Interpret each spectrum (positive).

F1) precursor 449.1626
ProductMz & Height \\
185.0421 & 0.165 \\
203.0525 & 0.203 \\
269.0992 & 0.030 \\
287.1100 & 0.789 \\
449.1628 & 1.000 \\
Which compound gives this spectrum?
Likely formula C17H30O12 ([M+Na]+, ion C17H30NaO12+). Observed at 427 s.
Chance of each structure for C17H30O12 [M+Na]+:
CC(C)CC(=O)OC1C(CO)OC(OC2(CO)OC(CO)C(O)C2O)C(O)C1O 4%
CC(C)CC(=O)OC1C(OC2(CO)OC(CO)C(O)C2O)OC(CO)C(O)C1O 3%
beta-Fructofuranosyl 4-O-(2-methylbutanoyl)-glucopyranoside, CCC(C)C(=O)OC1C(CO)OC(OC2(CO)OC(CO)C(O)C2O)C(O)C1O 3%
other 90%

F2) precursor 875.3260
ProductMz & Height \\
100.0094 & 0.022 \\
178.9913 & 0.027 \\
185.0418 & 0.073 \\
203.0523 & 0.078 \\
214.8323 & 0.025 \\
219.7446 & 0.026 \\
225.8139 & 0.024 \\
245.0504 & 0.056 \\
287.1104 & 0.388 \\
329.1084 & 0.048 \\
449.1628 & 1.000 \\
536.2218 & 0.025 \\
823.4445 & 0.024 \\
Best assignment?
Unassigned. Observed at 431 s.

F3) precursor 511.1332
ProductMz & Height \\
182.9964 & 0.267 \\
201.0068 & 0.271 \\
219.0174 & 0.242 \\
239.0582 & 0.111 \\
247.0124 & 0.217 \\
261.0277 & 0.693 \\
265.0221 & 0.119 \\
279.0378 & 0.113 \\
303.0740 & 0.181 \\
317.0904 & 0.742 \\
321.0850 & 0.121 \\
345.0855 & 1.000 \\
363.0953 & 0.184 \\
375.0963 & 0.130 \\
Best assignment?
Unknown. Observed at 431 s.

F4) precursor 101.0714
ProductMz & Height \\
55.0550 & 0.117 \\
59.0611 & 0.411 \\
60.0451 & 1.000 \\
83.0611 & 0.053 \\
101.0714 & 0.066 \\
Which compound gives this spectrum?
Composition C4H9N2O+; not identified further. Observed at 432 s.

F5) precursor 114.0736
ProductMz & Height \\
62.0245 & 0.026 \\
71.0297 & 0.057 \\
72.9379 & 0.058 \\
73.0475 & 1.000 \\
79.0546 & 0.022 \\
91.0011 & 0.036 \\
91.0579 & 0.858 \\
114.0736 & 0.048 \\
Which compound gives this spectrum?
Unassigned. Observed at 432 s.

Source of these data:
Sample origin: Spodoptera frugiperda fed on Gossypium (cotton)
Acquired on: Q Exactive
Preparation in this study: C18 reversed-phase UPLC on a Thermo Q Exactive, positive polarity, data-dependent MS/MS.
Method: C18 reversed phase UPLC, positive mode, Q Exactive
Material: larval faeces
Title: Massive Cotton pos gutcontent faeces
Accession: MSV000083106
